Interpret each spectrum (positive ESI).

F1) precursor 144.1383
> 57.071, int 21 = C4H9+
> 62.929, int 6
> 70.066, int 39 = C4H8N+
> 71.050, int 6 = C4H7O+
> 71.086, int 7 = C5H11+
> 73.029, int 8
> 88.076, int 100 = C4H10NO+
> 116.972, int 13
> 121.967, int 29
> 144.138, int 13 = C8H18NO+ (precursor)
Best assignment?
Likely formula C8H17NO ([M+H]+, ion C8H18NO+). Retention 9.1 min.

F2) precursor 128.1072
> 55.055, int 20 = C4H7+
> 57.070, int 7 = C4H9+
> 58.029, int 23 = C2H4NO+
> 58.066, int 35 = C3H8N+
> 60.045, int 10 = C2H6NO+
> 69.070, int 10 = C5H9+
> 72.081, int 48 = C4H10N+
> 83.086, int 27 = C6H11+
> 86.096, int 4 = C5H12N+
> 128.107, int 100 = C7H14NO+ (precursor)
Best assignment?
Composition C7H14NO+; not identified further. Retention 9.1 min.

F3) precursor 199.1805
> 55.055, int 2
> 72.045, int 5 = C3H6NO+
> 74.097, int 100 = C4H12N+
> 83.086, int 5 = C6H11+
> 100.076, int 31 = C5H10NO+
> 117.103, int 2
> 199.180, int 22 = C11H23N2O+ (precursor)
Which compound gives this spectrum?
Likely formula C11H22N2O ([M+H]+, ion C11H23N2O+). Retention 9.1 min.
Possible structures for C11H22N2O [M+H]+ (probability): 20% 3-cyclohexyl-1,1-diethylurea, CCN(CC)C(=O)NC1CCCCC1 | 80% something else

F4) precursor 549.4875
> 55.055, int 38 = C4H7+
> 57.071, int 99 = C4H9+
> 67.055, int 59 = C5H7+
> 69.071, int 78 = C5H9+
> 71.049, int 3
> 71.086, int 72 = C5H11+
> 79.055, int 16 = C6H7+
> 81.070, int 96 = C6H9+
> 83.086, int 67 = C6H11+
> 85.102, int 44 = C6H13+
> 93.070, int 24 = C7H9+
> 95.086, int 100 = C7H11+
> 97.102, int 41 = C7H13+
> 99.081, int 3
> 107.086, int 16 = C8H11+
> 109.101, int 44 = C8H13+
> 111.118, int 11 = C8H15+
> 121.101, int 32 = C9H13+
> 123.117, int 21 = C9H15+
> 135.117, int 26 = C10H15+
> 137.133, int 14 = C10H17+
> 149.132, int 8 = C11H17+
> 151.148, int 3
> 153.127, int 4
> 219.210, int 7 = C16H27+
> 237.221, int 12 = C16H29O+
> 239.237, int 9 = C16H31O+
> 549.488, int 44 = C35H65O4+ (precursor)
Annotation?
Likely formula C35H66O5 ([M+H-H2O]+, ion C35H65O4+). Retention 9.2 min.

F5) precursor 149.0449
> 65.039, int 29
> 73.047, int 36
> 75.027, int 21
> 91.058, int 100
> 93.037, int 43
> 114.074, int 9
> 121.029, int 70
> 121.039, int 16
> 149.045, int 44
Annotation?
Not annotated. Retention 9.2 min.

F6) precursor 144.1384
> 57.071, int 23 = C4H9+
> 62.930, int 5
> 70.066, int 32 = C4H8N+
> 71.049, int 5 = C4H7O+
> 73.029, int 7
> 88.076, int 100 = C4H10NO+
> 116.972, int 14
> 120.965, int 6
> 121.966, int 26
> 138.163, int 4
> 140.132, int 5
> 144.138, int 11 = C8H18NO+ (precursor)
What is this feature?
Likely formula C8H17NO ([M+H]+, ion C8H18NO+). Retention 9.2 min.

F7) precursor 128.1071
> 55.055, int 20 = C4H7+
> 57.071, int 7 = C4H9+
> 58.029, int 23 = C2H4NO+
> 58.066, int 30 = C3H8N+
> 60.045, int 9 = C2H6NO+
> 69.070, int 8 = C5H9+
> 71.086, int 3 = C5H11+
> 72.081, int 46 = C4H10N+
> 83.086, int 24 = C6H11+
> 86.097, int 5 = C5H12N+
> 119.928, int 3
> 128.107, int 100 = C7H14NO+ (precursor)
Identity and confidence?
Composition C7H14NO+; not identified further. Retention 9.2 min.

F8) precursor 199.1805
> 55.055, int 1
> 72.045, int 7 = C3H6NO+
> 74.097, int 100 = C4H12N+
> 83.086, int 6 = C6H11+
> 100.076, int 29 = C5H10NO+
> 117.102, int 2
> 171.027, int 1
> 199.181, int 22 = C11H23N2O+ (precursor)
What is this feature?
Likely formula C11H22N2O ([M+H]+, ion C11H23N2O+). Likely class: Organic carbonic acids and derivatives. Retention 9.2 min.
Possible structures for C11H22N2O [M+H]+ (probability): 20% 3-cyclohexyl-1,1-diethylurea, CCN(CC)C(=O)NC1CCCCC1 | 80% something else

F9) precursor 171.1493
> 55.055, int 10 = C4H7+
> 72.045, int 88 = C3H6NO+
> 83.086, int 23 = C6H11+
> 89.071, int 100 = C3H9N2O+
> 92.050, int 2
> 99.081, int 5 = C6H11O+
> 100.112, int 2
> 111.081, int 2
> 113.107, int 2
> 116.972, int 1
> 129.103, int 1
> 142.147, int 1
> 148.977, int 1
> 171.149, int 84 = C9H19N2O+ (precursor)
Identity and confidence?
Likely formula C9H18N2O ([M+H]+, ion C9H19N2O+). Retention 9.3 min.
Possible structures for C9H18N2O [M+H]+ (probability): 28% 3-Cyclohexyl-1,1-dimethylurea, CN(C)C(=O)NC1CCCCC1 | 72% something else

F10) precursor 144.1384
> 57.070, int 26 = C4H9+
> 62.930, int 10
> 70.066, int 40 = C4H8N+
> 71.086, int 6 = C5H11+
> 88.076, int 100 = C4H10NO+
> 115.110, int 4
> 116.043, int 4
> 116.972, int 12
> 121.966, int 26
> 144.138, int 7 = C8H18NO+ (precursor)
What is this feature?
Likely formula C8H17NO ([M+H]+, ion C8H18NO+). Retention 9.3 min.

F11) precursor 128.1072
> 55.055, int 20 = C4H7+
> 57.071, int 4 = C4H9+
> 58.029, int 24 = C2H4NO+
> 58.066, int 28 = C3H8N+
> 60.045, int 9 = C2H6NO+
> 69.070, int 8 = C5H9+
> 72.046, int 3
> 72.081, int 43 = C4H10N+
> 83.086, int 23 = C6H11+
> 86.097, int 5 = C5H12N+
> 119.886, int 3
> 128.107, int 100 = C7H14NO+ (precursor)
Identity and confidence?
Composition C7H14NO+; not identified further. Retention 9.3 min.

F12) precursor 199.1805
> 55.055, int 2
> 72.045, int 7 = C3H6NO+
> 74.097, int 100 = C4H12N+
> 83.086, int 5 = C6H11+
> 100.076, int 31 = C5H10NO+
> 117.102, int 2
> 199.181, int 23 = C11H23N2O+ (precursor)
Best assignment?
Likely formula C11H22N2O ([M+H]+, ion C11H23N2O+). Retention 9.3 min.
Possible structures for C11H22N2O [M+H]+ (probability): 20% 3-cyclohexyl-1,1-diethylurea, CCN(CC)C(=O)NC1CCCCC1 | 80% something else

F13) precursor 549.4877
> 55.055, int 41 = C4H7+
> 57.071, int 100 = C4H9+
> 67.055, int 62 = C5H7+
> 69.071, int 74 = C5H9+
> 71.086, int 74 = C5H11+
> 79.055, int 18 = C6H7+
> 81.070, int 86 = C6H9+
> 83.086, int 59 = C6H11+
> 85.102, int 44 = C6H13+
> 93.070, int 22 = C7H9+
> 95.086, int 98 = C7H11+
> 97.102, int 42 = C7H13+
> 99.081, int 4
> 107.086, int 12 = C8H11+
> 109.101, int 42 = C8H13+
> 111.081, int 4
> 111.117, int 13 = C8H15+
> 121.101, int 32 = C9H13+
> 123.117, int 20 = C9H15+
> 135.117, int 22 = C10H15+
> 137.133, int 10 = C10H17+
> 149.133, int 9 = C11H17+
> 218.795, int 7
> 218.821, int 4
> 219.210, int 5 = C16H27+
> 237.222, int 12 = C16H29O+
> 239.237, int 8 = C16H31O+
> 549.489, int 38 = C35H65O4+ (precursor)
What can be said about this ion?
Likely formula C35H66O5 ([M+H-H2O]+, ion C35H65O4+). Retention 9.3 min.

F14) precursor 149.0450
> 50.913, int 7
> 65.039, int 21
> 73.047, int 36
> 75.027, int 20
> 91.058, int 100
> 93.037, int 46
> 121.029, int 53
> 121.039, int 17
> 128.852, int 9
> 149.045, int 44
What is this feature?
No annotation. Retention 9.4 min.

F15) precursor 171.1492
> 55.055, int 10 = C4H7+
> 72.045, int 85 = C3H6NO+
> 83.086, int 26 = C6H11+
> 89.071, int 100 = C3H9N2O+
> 93.053, int 1
> 99.081, int 5 = C6H11O+
> 100.112, int 2
> 111.081, int 1
> 116.972, int 1
> 142.146, int 2
> 171.149, int 80 = C9H19N2O+ (precursor)
What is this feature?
Likely formula C9H18N2O ([M+H]+, ion C9H19N2O+). Retention 9.4 min.
Possible structures for C9H18N2O [M+H]+ (probability): 28% 3-Cyclohexyl-1,1-dimethylurea, CN(C)C(=O)NC1CCCCC1 | 72% something else

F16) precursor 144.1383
> 57.071, int 26 = C4H9+
> 62.930, int 10
> 70.066, int 40 = C4H8N+
> 71.050, int 5 = C4H7O+
> 71.086, int 7 = C5H11+
> 73.029, int 8
> 88.076, int 100 = C4H10NO+
> 96.087, int 4
> 111.034, int 4
> 116.973, int 14
> 120.965, int 7
> 121.966, int 32
> 129.008, int 5
> 144.138, int 11 = C8H18NO+ (precursor)
Best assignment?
Likely formula C8H17NO ([M+H]+, ion C8H18NO+). Retention 9.4 min.

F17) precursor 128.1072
> 55.055, int 18 = C4H7+
> 57.071, int 9 = C4H9+
> 58.029, int 25 = C2H4NO+
> 58.066, int 37 = C3H8N+
> 60.045, int 8 = C2H6NO+
> 67.010, int 3
> 69.071, int 9 = C5H9+
> 72.081, int 49 = C4H10N+
> 82.981, int 3
> 83.086, int 26 = C6H11+
> 86.097, int 8 = C5H12N+
> 128.107, int 100 = C7H14NO+ (precursor)
What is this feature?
Composition C7H14NO+; not identified further. Retention 9.4 min.

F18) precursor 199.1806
> 55.055, int 2
> 69.071, int 1
> 72.045, int 7 = C3H6NO+
> 74.097, int 100 = C4H12N+
> 83.086, int 6 = C6H11+
> 100.076, int 29 = C5H10NO+
> 114.839, int 1
> 117.102, int 2
> 199.181, int 25 = C11H23N2O+ (precursor)
What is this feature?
Likely formula C11H22N2O ([M+H]+, ion C11H23N2O+). Retention 9.4 min.
Possible structures for C11H22N2O [M+H]+ (probability): 20% 3-cyclohexyl-1,1-diethylurea, CCN(CC)C(=O)NC1CCCCC1 | 80% something else

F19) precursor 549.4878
> 55.055, int 38 = C4H7+
> 57.071, int 100 = C4H9+
> 67.055, int 61 = C5H7+
> 69.071, int 74 = C5H9+
> 71.086, int 75 = C5H11+
> 79.055, int 13 = C6H7+
> 81.070, int 87 = C6H9+
> 83.086, int 61 = C6H11+
> 85.065, int 3
> 85.102, int 45 = C6H13+
> 93.070, int 20 = C7H9+
> 95.086, int 90 = C7H11+
> 97.065, int 3
> 97.102, int 38 = C7H13+
> 99.081, int 3
> 107.086, int 14 = C8H11+
> 109.102, int 39 = C8H13+
> 111.081, int 4 = C7H11O+
> 111.117, int 13 = C8H15+
> 121.102, int 30 = C9H13+
> 123.117, int 20 = C9H15+
> 135.117, int 21 = C10H15+
> 137.133, int 13 = C10H17+
> 149.133, int 8 = C11H17+
> 219.211, int 6 = C16H27+
> 237.221, int 11
> 239.237, int 8 = C16H31O+
> 549.488, int 37 = C35H65O4+ (precursor)
Which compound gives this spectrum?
Likely formula C35H66O5 ([M+H-H2O]+, ion C35H65O4+). Retention 9.4 min.

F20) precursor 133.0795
> 88.022, int 100 = C3H6NS+
> 105.071, int 18
> 131.085, int 5
Annotation?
Likely formula C5H12N2S ([M+H]+, ion C5H13N2S+). Retention 9.4 min.
Possible structures for C5H12N2S [M+H]+ (probability): 15% Tetramethylthiourea, CN(C)C(=S)N(C)C | 7% N,N'-Diethylthiourea, CCNC(=S)NCC | 78% something else

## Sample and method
Acquired on: Q Exactive HF
Preparation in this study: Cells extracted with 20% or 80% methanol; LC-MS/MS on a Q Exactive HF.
Sample metadata: extract: 20% methanol; run type: medium control; medium: LB
Dataset: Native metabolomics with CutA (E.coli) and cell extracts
